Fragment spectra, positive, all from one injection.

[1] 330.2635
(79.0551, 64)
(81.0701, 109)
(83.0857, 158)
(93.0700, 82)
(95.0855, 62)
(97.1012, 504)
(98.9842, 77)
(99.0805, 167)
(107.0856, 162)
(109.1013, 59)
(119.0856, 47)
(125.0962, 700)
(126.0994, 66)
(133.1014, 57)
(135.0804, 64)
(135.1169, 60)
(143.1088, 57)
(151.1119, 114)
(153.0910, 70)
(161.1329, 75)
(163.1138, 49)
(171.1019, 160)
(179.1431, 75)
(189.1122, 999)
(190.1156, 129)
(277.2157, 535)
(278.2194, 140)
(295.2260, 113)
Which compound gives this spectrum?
Likely formula C18H32O4 ([M+NH4]+, ion C18H36NO4+). (p = 0.98). RT 281 s.
Fragment ions: 79.0551: C6H7+ | 81.0701: C6H9+ | 83.0857: C6H11+ | 93.0700: C7H9+ | 95.0855: C7H11+ | 97.1012: C7H13+ | 99.0805: C6H11O+ | 107.0856: C8H11+ | 109.1013: C8H13+ | 119.0856: C9H11+ | 125.0962: C8H13O+ | 133.1014: C10H13+ (loss of C8H23NO4) | 135.0804: C9H11O+ (loss of C9H25NO3) | 135.1169: C10H15+ (loss of C8H21NO4) | 151.1119: C10H15O+ (loss of C8H21NO3) | 153.0910: C9H13O2+ (loss of C9H23NO2) | 161.1329: C12H17+ (loss of C6H19NO4) | 171.1019: C9H15O3+ (loss of C9H21NO) | 179.1431: C12H19O+ (loss of C6H17NO3) | 189.1122: C9H17O4+ (loss of C9H19N) | 277.2157: C18H29O2+ (loss of 2 H2O + NH3) | 295.2260: C18H31O3+ (loss of H2O + NH3)

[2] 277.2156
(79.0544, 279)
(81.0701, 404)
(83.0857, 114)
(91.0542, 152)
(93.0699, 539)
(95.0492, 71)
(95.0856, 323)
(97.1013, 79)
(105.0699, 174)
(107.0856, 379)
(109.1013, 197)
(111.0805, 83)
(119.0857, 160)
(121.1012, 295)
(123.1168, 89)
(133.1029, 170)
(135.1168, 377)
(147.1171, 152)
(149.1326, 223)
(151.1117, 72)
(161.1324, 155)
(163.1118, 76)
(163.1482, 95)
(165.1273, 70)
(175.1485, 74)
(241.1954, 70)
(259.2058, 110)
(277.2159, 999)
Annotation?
The ion is C18H29O2+. (p = 1.00). RT 296 s.
Fragment ions: 79.0544: C6H7+ (loss of C12H22O2) | 81.0701: C6H9+ (loss of C12H20O2) | 83.0857: C6H11+ (loss of C12H18O2) | 91.0542: C7H7+ (loss of C11H22O2) | 93.0699: C7H9+ (loss of C11H20O2) | 95.0492: C6H7O+ (loss of C12H22O) | 95.0856: C7H11+ (loss of C11H18O2) | 97.1013: C7H13+ (loss of C11H16O2) | 105.0699: C8H9+ (loss of C10H20O2) | 107.0856: C8H11+ (loss of C10H18O2) | 109.1013: C8H13+ (loss of C10H16O2) | 111.0805: C7H11O+ (loss of C11H18O) | 119.0857: C9H11+ (loss of C9H18O2) | 121.1012: C9H13+ (loss of C9H16O2) | 123.1168: C9H15+ (loss of C9H14O2) | 135.1168: C10H15+ (loss of C8H14O2) | 147.1171: C11H15+ (loss of C7H14O2) | 149.1326: C11H17+ (loss of C7H12O2) | 151.1117: C10H15O+ (loss of C8H14O) | 161.1324: C12H17+ (loss of C6H12O2) | 163.1118: C11H15O+ (loss of C7H14O) | 163.1482: C12H19+ (loss of C6H10O2) | 165.1273: C11H17O+ (loss of C7H12O) | 175.1485: C13H19+ (loss of C5H10O2) | 241.1954: C18H25+ (loss of 2 H2O) | 259.2058: C18H27O+ (loss of H2O) | 277.2159: C18H29O2+ (precursor)

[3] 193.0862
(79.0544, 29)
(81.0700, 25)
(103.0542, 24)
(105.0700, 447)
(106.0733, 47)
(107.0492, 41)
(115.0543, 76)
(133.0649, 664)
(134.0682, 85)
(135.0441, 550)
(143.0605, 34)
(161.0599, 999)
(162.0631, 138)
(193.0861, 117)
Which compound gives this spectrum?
Putatively Sinapyl alcohol (C11H14O4, [M+H-H2O]+): COc1cc(C=CCO)cc(OC)c1O. RT 257 s.
Fragment ions: 79.0544: C6H7+ (loss of C5H6O3) | 81.0700: C6H9+ (loss of C5H4O3) | 103.0542: C8H7+ (loss of C3H6O3) | 105.0700: C8H9+ (loss of C3H4O3) | 115.0543: C9H7+ (loss of C2H6O3) | 133.0649: C9H9O+ (loss of C2H4O2) | 135.0441: C8H7O2+ (loss of C3H6O) | 161.0599: C10H9O2+ (loss of CH4O) | 193.0861: C11H13O3+ (precursor)

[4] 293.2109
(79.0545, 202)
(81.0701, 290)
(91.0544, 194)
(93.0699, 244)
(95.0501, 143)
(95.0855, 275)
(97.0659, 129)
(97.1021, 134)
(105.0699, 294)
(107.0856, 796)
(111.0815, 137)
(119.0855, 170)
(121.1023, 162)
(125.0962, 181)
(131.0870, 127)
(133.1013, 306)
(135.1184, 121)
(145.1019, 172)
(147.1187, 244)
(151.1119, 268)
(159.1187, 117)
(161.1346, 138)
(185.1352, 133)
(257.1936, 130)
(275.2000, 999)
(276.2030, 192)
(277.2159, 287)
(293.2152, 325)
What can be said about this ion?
The ion is C18H29O3+. (p = 1.00). RT 243 s.
Fragment ions: 79.0545: C6H7+ | 81.0701: C6H9+ | 91.0544: C7H7+ | 93.0699: C7H9+ | 95.0501: C6H7O+ (loss of C12H22O2) | 95.0855: C7H11+ (loss of C11H18O3) | 97.1021: C7H13+ (loss of C11H16O3) | 105.0699: C8H9+ (loss of C10H20O3) | 107.0856: C8H11+ (loss of C10H18O3) | 119.0855: C9H11+ (loss of C9H18O3) | 125.0962: C8H13O+ (loss of C10H16O2) | 133.1013: C10H13+ (loss of C8H16O3) | 145.1019: C11H13+ (loss of C7H16O3) | 151.1119: C10H15O+ (loss of C8H14O2) | 275.2000: C18H27O2+ (loss of H2O)

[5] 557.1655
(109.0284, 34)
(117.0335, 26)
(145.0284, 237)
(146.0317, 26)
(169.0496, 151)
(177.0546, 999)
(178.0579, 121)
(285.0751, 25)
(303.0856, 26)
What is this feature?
The ion is C28H29O12+. (p = 0.91). RT 249 s.
Fragment ions: 145.0284: C9H5O2+ | 169.0496: C8H9O4+ | 177.0546: C10H9O3+

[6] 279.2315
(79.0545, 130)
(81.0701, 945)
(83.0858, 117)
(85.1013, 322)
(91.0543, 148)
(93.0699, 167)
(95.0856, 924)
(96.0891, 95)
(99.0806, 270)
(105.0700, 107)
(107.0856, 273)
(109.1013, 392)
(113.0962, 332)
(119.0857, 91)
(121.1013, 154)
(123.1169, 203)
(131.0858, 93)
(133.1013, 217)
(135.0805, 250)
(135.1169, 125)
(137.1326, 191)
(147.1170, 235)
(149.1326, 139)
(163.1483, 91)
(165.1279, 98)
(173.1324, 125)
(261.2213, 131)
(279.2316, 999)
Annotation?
The ion is C18H31O2+. (p = 1.00). RT 288 s.
Fragment ions: 79.0545: C6H7+ | 81.0701: C6H9+ (loss of C12H22O2) | 83.0858: C6H11+ (loss of C12H20O2) | 85.1013: C6H13+ (loss of C12H18O2) | 91.0543: C7H7+ (loss of C11H24O2) | 93.0699: C7H9+ (loss of C11H22O2) | 95.0856: C7H11+ (loss of C11H20O2) | 99.0806: C6H11O+ (loss of C12H20O) | 105.0700: C8H9+ (loss of C10H22O2) | 107.0856: C8H11+ (loss of C10H20O2) | 109.1013: C8H13+ (loss of C10H18O2) | 113.0962: C7H13O+ (loss of C11H18O) | 119.0857: C9H11+ (loss of C9H20O2) | 121.1013: C9H13+ (loss of C9H18O2) | 123.1169: C9H15+ (loss of C9H16O2) | 131.0858: C10H11+ (loss of C8H20O2) | 133.1013: C10H13+ (loss of C8H18O2) | 135.0805: C9H11O+ (loss of C9H20O) | 135.1169: C10H15+ (loss of C8H16O2) | 137.1326: C10H17+ (loss of C8H14O2) | 147.1170: C11H15+ (loss of C7H16O2) | 149.1326: C11H17+ (loss of C7H14O2) | 163.1483: C12H19+ (loss of C6H12O2) | 165.1279: C11H17O+ (loss of C7H14O) | 261.2213: C18H29O+ (loss of H2O) | 279.2316: C18H31O2+ (precursor)

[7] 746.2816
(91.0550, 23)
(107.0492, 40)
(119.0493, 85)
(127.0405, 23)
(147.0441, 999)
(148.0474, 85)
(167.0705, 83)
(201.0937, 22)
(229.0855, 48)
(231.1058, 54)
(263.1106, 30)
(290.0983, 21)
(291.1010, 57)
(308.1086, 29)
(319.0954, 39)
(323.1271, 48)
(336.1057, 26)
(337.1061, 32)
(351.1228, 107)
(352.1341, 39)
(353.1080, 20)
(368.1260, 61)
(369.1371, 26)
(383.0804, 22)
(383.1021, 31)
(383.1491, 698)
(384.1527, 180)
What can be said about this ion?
Likely formula C40H40O13 ([M+NH4]+, ion C40H44NO13+). (p = 0.98). RT 264 s.
Chance of each structure for C40H40O13 [M+NH4]+: COc1cc(C2OC(c3cc(OC)c(O)c(OC)c3)C(COC(=O)C=Cc3ccc(O)cc3)C2COC(=O)C=Cc2ccc(O)cc2)cc(OC)c1O 30% | COc1cc(C2OC(c3cc(OC)c(O)c(OC)c3)C(COC(=O)C=Cc3ccc(O)cc3)C2COC(=O)C=Cc2ccc(O)cc2)cc(CO)c1O 7% | not listed 63%
Fragment ions: 107.0492: C7H7O+ | 119.0493: C8H7O+ | 147.0441: C9H7O2+ | 167.0705: C9H11O3+ | 229.0855: C14H13O3+ | 291.1010: C19H15O3+ | 323.1271: C20H19O4+ | 351.1228: C21H19O5+ | 383.1491: C22H23O6+

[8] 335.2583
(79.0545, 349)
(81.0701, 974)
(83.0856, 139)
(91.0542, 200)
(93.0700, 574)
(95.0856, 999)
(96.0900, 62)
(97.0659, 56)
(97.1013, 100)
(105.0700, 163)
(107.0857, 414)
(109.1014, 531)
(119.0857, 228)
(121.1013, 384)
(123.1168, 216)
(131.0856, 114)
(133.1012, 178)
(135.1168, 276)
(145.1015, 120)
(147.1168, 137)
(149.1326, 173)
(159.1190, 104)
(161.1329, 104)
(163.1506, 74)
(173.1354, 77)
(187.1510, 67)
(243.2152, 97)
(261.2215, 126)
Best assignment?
Best formula C21H34O3 as [M+H]+; not identified further. RT 305 s.
Fragment ions: 79.0545: C6H7+ | 81.0701: C6H9+ | 83.0856: C6H11+ | 91.0542: C7H7+ | 93.0700: C7H9+ | 95.0856: C7H11+ | 97.1013: C7H13+ | 105.0700: C8H9+ | 107.0857: C8H11+ | 109.1014: C8H13+ | 119.0857: C9H11+ | 121.1013: C9H13+ | 123.1168: C9H15+ | 131.0856: C10H11+ | 133.1012: C10H13+ | 135.1168: C10H15+ | 145.1015: C11H13+ (loss of C10H22O3) | 147.1168: C11H15+ (loss of C10H20O3) | 149.1326: C11H17+ (loss of C10H18O3) | 161.1329: C12H17+ (loss of C9H18O3) | 261.2215: C18H29O+ (loss of C3H6O2)

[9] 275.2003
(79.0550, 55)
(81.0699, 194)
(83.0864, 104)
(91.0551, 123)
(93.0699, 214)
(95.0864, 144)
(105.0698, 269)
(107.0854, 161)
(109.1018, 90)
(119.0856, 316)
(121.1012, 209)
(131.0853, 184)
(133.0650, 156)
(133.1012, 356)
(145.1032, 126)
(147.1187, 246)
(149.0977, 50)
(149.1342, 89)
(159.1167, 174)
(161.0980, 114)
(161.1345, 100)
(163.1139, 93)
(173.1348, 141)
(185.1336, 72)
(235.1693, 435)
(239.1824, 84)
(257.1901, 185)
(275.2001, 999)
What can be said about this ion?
The ion is C18H27O2+. (p = 1.00). RT 277 s.
Fragment ions: 79.0550: C6H7+ (loss of C12H20O2) | 81.0699: C6H9+ (loss of C12H18O2) | 83.0864: C6H11+ (loss of C12H16O2) | 91.0551: C7H7+ (loss of C11H20O2) | 93.0699: C7H9+ (loss of C11H18O2) | 95.0864: C7H11+ (loss of C11H16O2) | 105.0698: C8H9+ (loss of C10H18O2) | 107.0854: C8H11+ (loss of C10H16O2) | 109.1018: C8H13+ (loss of C10H14O2) | 119.0856: C9H11+ (loss of C9H16O2) | 121.1012: C9H13+ (loss of C9H14O2) | 131.0853: C10H11+ (loss of C8H16O2) | 133.0650: C9H9O+ (loss of C9H18O) | 133.1012: C10H13+ (loss of C8H14O2) | 159.1167: C12H15+ (loss of C6H12O2) | 185.1336: C14H17+ (loss of C4H10O2) | 235.1693: C15H23O2+ (loss of C3H4) | 257.1901: C18H25O+ (loss of H2O) | 275.2001: C18H27O2+ (precursor)

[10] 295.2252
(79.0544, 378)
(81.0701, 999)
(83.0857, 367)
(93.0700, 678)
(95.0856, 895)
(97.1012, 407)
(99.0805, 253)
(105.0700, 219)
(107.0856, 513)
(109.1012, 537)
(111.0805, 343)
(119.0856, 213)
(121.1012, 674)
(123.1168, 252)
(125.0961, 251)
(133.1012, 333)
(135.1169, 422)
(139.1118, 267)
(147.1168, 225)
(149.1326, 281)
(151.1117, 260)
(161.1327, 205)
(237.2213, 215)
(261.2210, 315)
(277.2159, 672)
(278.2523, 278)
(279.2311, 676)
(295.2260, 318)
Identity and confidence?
The ion is C18H31O3+. (p = 1.00). RT 294 s.
Fragment ions: 79.0544: C6H7+ | 81.0701: C6H9+ | 83.0857: C6H11+ | 93.0700: C7H9+ | 95.0856: C7H11+ | 97.1012: C7H13+ (loss of C11H18O3) | 99.0805: C6H11O+ (loss of C12H20O2) | 105.0700: C8H9+ (loss of C10H22O3) | 107.0856: C8H11+ (loss of C10H20O3) | 109.1012: C8H13+ (loss of C10H18O3) | 111.0805: C7H11O+ (loss of C11H20O2) | 119.0856: C9H11+ (loss of C9H20O3) | 121.1012: C9H13+ (loss of C9H18O3) | 123.1168: C9H15+ (loss of C9H16O3) | 125.0961: C8H13O+ (loss of C10H18O2) | 133.1012: C10H13+ (loss of C8H18O3) | 135.1169: C10H15+ (loss of C8H16O3) | 139.1118: C9H15O+ (loss of C9H16O2) | 147.1168: C11H15+ (loss of C7H16O3) | 149.1326: C11H17+ (loss of C7H14O3) | 151.1117: C10H15O+ (loss of C8H16O2) | 161.1327: C12H17+ (loss of C6H14O3) | 237.2213: C16H29O+ (loss of C2H2O2) | 277.2159: C18H29O2+ (loss of H2O) | 295.2260: C18H31O3+ (precursor)

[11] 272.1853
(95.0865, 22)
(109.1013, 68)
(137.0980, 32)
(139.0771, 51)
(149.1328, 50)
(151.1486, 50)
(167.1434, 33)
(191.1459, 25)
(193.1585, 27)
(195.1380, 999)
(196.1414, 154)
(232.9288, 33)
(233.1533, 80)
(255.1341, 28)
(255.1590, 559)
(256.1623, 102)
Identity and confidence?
Likely formula C14H22O4 ([M+NH4]+, ion C14H26NO4+). (p = 0.99). RT 251 s.
Chance of each structure for C14H22O4 [M+NH4]+: CCC1(C(C)C)OC(=O)C(=C(C)OC(C)=O)C1C 17% | CC(C)(C)CC(C)(C)C1=CC(=O)OC1CC(=O)O 6% | CCC1(CC)OC(=O)C(=C(C)OC(C)=O)C1(C)C 5% | not listed 72%
Fragment ions: 109.1013: C8H13+ (loss of C6H13NO4) | 149.1328: C11H17+ (loss of C3H9NO4) | 151.1486: C11H19+ (loss of C3H7NO4) | 195.1380: C12H19O2+ (loss of C2H7NO2) | 255.1590: C14H23O4+ (loss of NH3)

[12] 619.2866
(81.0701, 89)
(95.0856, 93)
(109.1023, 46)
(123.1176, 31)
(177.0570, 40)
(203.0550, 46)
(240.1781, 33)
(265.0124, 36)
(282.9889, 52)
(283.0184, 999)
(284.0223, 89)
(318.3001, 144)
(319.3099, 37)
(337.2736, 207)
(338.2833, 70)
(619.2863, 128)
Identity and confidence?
Lipid LPI 18:2 (C27H49O12P, [M+Na]+); chains and positions are not fixed. (p = 0.91). RT 293 s.
Fragment ions: 81.0701: C6H9+ | 95.0856: C7H11+ | 203.0550: C8H11O6+ | 283.0184: C6H13NaO9P+ | 619.2863: C27H49NaO12P+ (precursor)

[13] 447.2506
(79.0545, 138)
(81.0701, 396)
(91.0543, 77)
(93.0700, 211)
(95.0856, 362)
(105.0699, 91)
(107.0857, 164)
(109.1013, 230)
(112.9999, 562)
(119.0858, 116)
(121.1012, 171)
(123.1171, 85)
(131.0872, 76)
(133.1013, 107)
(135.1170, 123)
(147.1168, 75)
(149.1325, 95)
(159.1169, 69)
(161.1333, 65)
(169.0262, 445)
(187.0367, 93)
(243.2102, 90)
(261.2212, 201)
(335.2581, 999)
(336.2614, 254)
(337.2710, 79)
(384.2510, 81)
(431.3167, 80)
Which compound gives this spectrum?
Likely formula C22H39O7P ([M+H]+, ion C22H40O7P+). (p = 0.98). RT 305 s.
Chance of each structure for C22H39O7P [M+H]+: CCC=CCC=CCC=CCCCCCCCC(=O)OCC(O)COP(=O)(O)OC (in silico) 11% | CCC=CCC=CCC=CCCCCCCCC(=O)OC(CO)COP(=O)(O)OC (in silico) 4% | not listed 85%
Fragment ions: 79.0545: C6H7+ | 81.0701: C6H9+ | 91.0543: C7H7+ | 93.0700: C7H9+ | 95.0856: C7H11+ | 105.0699: C8H9+ | 107.0857: C8H11+ | 109.1013: C8H13+ | 112.9999: CH6O4P+ | 119.0858: C9H11+ | 121.1012: C9H13+ | 123.1171: C9H15+ | 133.1013: C10H13+ | 135.1170: C10H15+ | 147.1168: C11H15+ | 149.1325: C11H17+ | 159.1169: C12H15+ | 161.1333: C12H17+ | 169.0262: C4H10O5P+ | 187.0367: C4H12O6P+ | 243.2102: C18H27+ | 261.2212: C18H29O+ (loss of C4H11O6P) | 335.2581: C21H35O3+ (loss of CH5O4P)

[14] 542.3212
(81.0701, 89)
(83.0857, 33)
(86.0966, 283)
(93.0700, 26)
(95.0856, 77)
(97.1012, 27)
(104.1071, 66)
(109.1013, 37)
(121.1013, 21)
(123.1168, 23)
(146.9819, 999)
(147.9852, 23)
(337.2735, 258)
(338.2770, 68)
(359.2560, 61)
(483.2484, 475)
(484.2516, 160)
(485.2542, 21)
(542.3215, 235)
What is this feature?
Likely formula C26H50NO7P ([M+Na]+, ion C26H50NNaO7P+). (p = 0.97). RT 300 s.
Fragment ions: 81.0701: C6H9+ | 86.0966: C5H12N+ | 95.0856: C7H11+ | 104.1071: C5H14NO+ | 146.9819: C2H5NaO4P+ | 359.2560: C21H36NaO3+ (loss of C5H14NO4P) | 483.2484: C23H41NaO7P+ (loss of C3H9N) | 542.3215: C26H50NNaO7P+ (precursor)

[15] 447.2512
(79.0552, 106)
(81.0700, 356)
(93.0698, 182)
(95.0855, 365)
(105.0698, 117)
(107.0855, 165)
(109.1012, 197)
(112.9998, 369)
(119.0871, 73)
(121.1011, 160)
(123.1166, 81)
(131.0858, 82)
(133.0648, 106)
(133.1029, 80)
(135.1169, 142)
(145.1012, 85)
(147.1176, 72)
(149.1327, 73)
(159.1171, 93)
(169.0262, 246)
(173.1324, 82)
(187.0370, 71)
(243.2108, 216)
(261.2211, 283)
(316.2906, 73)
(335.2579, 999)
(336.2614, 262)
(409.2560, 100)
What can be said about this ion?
Likely formula C22H39O7P ([M+H]+, ion C22H40O7P+). (p = 0.98). RT 269 s.
Chance of each structure for C22H39O7P [M+H]+: CCC=CCC=CCC=CCCCCCCCC(=O)OCC(O)COP(=O)(O)OC (in silico) 11% | CCC=CCC=CCC=CCCCCCCCC(=O)OC(CO)COP(=O)(O)OC (in silico) 4% | not listed 85%
Fragment ions: 79.0552: C6H7+ | 81.0700: C6H9+ | 93.0698: C7H9+ | 95.0855: C7H11+ | 105.0698: C8H9+ | 107.0855: C8H11+ | 109.1012: C8H13+ | 112.9998: CH6O4P+ | 121.1011: C9H13+ | 123.1166: C9H15+ | 131.0858: C10H11+ | 133.0648: C9H9O+ | 135.1169: C10H15+ | 145.1012: C11H13+ | 147.1176: C11H15+ | 149.1327: C11H17+ | 159.1171: C12H15+ | 169.0262: C4H10O5P+ | 173.1324: C13H17+ | 187.0370: C4H12O6P+ | 243.2108: C18H27+ | 261.2211: C18H29O+ (loss of C4H11O6P) | 335.2579: C21H35O3+ (loss of CH5O4P)

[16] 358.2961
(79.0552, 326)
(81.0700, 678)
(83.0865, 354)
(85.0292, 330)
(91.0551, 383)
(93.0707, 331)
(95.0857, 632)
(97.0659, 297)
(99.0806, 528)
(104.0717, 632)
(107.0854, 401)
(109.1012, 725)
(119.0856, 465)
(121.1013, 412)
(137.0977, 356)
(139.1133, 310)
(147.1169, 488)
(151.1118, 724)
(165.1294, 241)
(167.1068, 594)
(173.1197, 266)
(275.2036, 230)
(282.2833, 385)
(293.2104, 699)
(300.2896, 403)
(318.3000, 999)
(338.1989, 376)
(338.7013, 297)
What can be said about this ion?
The ion is C20H40NO4+. (p = 0.93). RT 292 s.
Fragment ions: 79.0552: C6H7+ | 81.0700: C6H9+ | 83.0865: C6H11+ | 85.0292: C4H5O2+ | 91.0551: C7H7+ | 93.0707: C7H9+ | 95.0857: C7H11+ | 99.0806: C6H11O+ | 107.0854: C8H11+ | 109.1012: C8H13+ | 119.0856: C9H11+ | 121.1013: C9H13+ | 147.1169: C11H15+ | 151.1118: C10H15O+ | 167.1068: C10H15O2+ (loss of C10H25NO2) | 173.1197: C12H15N+• | 300.2896: C18H38NO2+ (loss of C2H2O2)

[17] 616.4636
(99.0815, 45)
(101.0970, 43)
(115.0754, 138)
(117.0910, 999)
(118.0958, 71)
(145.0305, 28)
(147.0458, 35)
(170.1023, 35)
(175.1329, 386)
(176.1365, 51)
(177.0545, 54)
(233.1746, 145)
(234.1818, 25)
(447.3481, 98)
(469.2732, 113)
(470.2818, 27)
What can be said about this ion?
[M+NH4]+ of C30H62O11: PPG (10), CC(O)COC(C)COC(C)COC(C)COC(C)COC(C)COC(C)COC(C)COC(C)COC(C)CO, or an isomer much like it. (p = 0.92). RT 266 s.
Chance of each structure for C30H62O11 [M+NH4]+: PPG (10), CC(O)COC(C)COC(C)COC(C)COC(C)COC(C)COC(C)COC(C)COC(C)COC(C)CO 47% | CC(O)COC(C)COC(C)COC(C)COC(C)COCC(C)OCC(C)OCC(C)OCC(C)OCC(C)O 10% | not listed 43%
Fragment ions: 101.0970: C6H13O+ | 115.0754: C6H11O2+ | 117.0910: C6H13O2+ | 175.1329: C9H19O3+ | 177.0545: C10H9O3+ | 233.1746: C12H25O4+

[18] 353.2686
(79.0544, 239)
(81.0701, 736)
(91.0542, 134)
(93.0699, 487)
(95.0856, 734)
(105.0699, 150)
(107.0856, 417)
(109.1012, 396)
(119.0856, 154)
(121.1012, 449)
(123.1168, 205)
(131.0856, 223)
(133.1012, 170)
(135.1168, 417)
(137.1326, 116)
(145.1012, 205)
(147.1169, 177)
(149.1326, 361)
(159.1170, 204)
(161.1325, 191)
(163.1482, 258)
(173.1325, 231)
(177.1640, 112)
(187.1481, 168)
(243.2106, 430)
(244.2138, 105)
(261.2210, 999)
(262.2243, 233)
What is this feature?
The ion is C21H37O4+. (p = 1.00). RT 300 s.
Fragment ions: 79.0544: C6H7+ | 81.0701: C6H9+ | 91.0542: C7H7+ | 93.0699: C7H9+ | 95.0856: C7H11+ | 105.0699: C8H9+ | 107.0856: C8H11+ | 109.1012: C8H13+ | 119.0856: C9H11+ | 121.1012: C9H13+ | 123.1168: C9H15+ | 131.0856: C10H11+ | 133.1012: C10H13+ | 135.1168: C10H15+ | 137.1326: C10H17+ | 145.1012: C11H13+ | 147.1169: C11H15+ | 149.1326: C11H17+ | 159.1170: C12H15+ (loss of C9H22O4) | 161.1325: C12H17+ (loss of C9H20O4) | 163.1482: C12H19+ (loss of C9H18O4) | 173.1325: C13H17+ (loss of C8H20O4) | 177.1640: C13H21+ (loss of C8H16O4) | 187.1481: C14H19+ (loss of C7H18O4) | 243.2106: C18H27+ (loss of C3H10O4) | 261.2210: C18H29O+ (loss of C3H8O3)

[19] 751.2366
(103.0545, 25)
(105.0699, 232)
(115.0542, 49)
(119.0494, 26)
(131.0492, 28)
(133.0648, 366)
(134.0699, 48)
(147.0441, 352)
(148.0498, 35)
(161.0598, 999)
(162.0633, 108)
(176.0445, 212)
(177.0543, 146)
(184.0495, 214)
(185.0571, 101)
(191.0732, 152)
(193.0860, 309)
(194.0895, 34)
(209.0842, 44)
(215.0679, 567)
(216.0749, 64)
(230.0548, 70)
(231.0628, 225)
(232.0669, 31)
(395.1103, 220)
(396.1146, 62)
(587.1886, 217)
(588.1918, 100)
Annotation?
Likely formula C40H40O13 ([M+Na]+, ion C40H40NaO13+). (p = 0.94). RT 286 s.
Fragment ions: 105.0699: C8H9+ | 115.0542: C9H7+ | 133.0648: C9H9O+ | 147.0441: C9H7O2+ | 161.0598: C10H9O2+ | 176.0445: C8H9NaO3+• | 177.0543: C10H9O3+ | 184.0495: C10H9NaO2+• | 185.0571: C10H10NaO2+ | 193.0860: C11H13O3+ | 215.0679: C11H12NaO3+ | 231.0628: C11H12NaO4+ | 395.1103: C20H20NaO7+

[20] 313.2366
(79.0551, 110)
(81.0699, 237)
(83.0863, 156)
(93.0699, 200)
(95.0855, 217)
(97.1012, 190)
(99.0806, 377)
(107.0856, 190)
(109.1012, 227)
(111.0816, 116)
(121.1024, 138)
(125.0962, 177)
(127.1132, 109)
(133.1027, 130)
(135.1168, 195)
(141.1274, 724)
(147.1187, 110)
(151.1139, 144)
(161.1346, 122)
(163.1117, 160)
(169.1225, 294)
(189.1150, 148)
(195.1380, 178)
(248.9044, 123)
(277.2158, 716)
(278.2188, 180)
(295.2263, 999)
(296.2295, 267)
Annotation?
The ion is C18H33O4+. (p = 1.00). RT 249 s.
Fragment ions: 79.0551: C6H7+ | 81.0699: C6H9+ | 83.0863: C6H11+ | 93.0699: C7H9+ | 95.0855: C7H11+ | 97.1012: C7H13+ | 99.0806: C6H11O+ | 107.0856: C8H11+ | 109.1012: C8H13+ | 125.0962: C8H13O+ (loss of C10H20O3) | 135.1168: C10H15+ (loss of C8H18O4) | 141.1274: C9H17O+ (loss of C9H16O3) | 163.1117: C11H15O+ (loss of C7H18O3) | 169.1225: C10H17O2+ (loss of C8H16O2) | 195.1380: C12H19O2+ (loss of C6H14O2) | 277.2158: C18H29O2+ (loss of 2 H2O) | 295.2263: C18H31O3+ (loss of H2O)

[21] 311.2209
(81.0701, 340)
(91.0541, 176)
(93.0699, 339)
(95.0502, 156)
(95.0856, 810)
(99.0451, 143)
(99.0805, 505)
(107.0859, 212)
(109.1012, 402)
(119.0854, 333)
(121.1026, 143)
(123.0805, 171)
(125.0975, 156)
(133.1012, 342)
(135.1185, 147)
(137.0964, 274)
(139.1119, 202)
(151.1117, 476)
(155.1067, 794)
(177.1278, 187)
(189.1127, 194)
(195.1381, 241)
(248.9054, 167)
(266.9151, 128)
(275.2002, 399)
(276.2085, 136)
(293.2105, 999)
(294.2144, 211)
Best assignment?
The ion is C18H31O4+. (p = 1.00). RT 279 s.
Fragment ions: 81.0701: C6H9+ | 91.0541: C7H7+ | 93.0699: C7H9+ | 95.0856: C7H11+ | 99.0805: C6H11O+ | 107.0859: C8H11+ | 109.1012: C8H13+ | 119.0854: C9H11+ (loss of C9H20O4) | 123.0805: C8H11O+ (loss of C10H20O3) | 133.1012: C10H13+ (loss of C8H18O4) | 137.0964: C9H13O+ (loss of C9H18O3) | 139.1119: C9H15O+ (loss of C9H16O3) | 151.1117: C10H15O+ (loss of C8H16O3) | 155.1067: C9H15O2+ (loss of C9H16O2) | 177.1278: C12H17O+ (loss of C6H14O3) | 189.1127: C9H17O4+ (loss of C9H14) | 195.1381: C12H19O2+ (loss of C6H12O2) | 275.2002: C18H27O2+ (loss of 2 H2O) | 276.2085: C18H28O2+• | 293.2105: C18H29O3+ (loss of H2O)

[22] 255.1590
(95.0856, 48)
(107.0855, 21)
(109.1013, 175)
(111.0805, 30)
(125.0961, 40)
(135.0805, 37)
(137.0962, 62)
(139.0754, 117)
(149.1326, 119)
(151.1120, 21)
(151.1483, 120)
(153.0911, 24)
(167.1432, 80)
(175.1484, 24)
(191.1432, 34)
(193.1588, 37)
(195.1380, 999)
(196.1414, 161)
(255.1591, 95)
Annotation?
Likely formula C14H22O4 ([M+H]+, ion C14H23O4+). (p = 0.90). RT 250 s.
Fragment ions: 95.0856: C7H11+ (loss of C7H12O4) | 109.1013: C8H13+ (loss of C6H10O4) | 125.0961: C8H13O+ (loss of C6H10O3) | 137.0962: C9H13O+ (loss of C5H10O3) | 139.0754: C8H11O2+ (loss of C6H12O2) | 149.1326: C11H17+ (loss of C3H6O4) | 151.1483: C11H19+ (loss of C3H4O4) | 167.1432: C11H19O+ (loss of C3H4O3) | 195.1380: C12H19O2+ (loss of C2H4O2) | 255.1591: C14H23O4+ (precursor)

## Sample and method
Source: Zea mays with Bacillus subtilis
Acquired on: Q-Exactive
Preparation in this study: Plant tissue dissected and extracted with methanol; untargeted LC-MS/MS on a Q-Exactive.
Material: corn plant tissue
Treatment: Bacillus subtilis inoculation
Extract: methanol
Dataset: Corn-Bacillus Interaction V
Keywords: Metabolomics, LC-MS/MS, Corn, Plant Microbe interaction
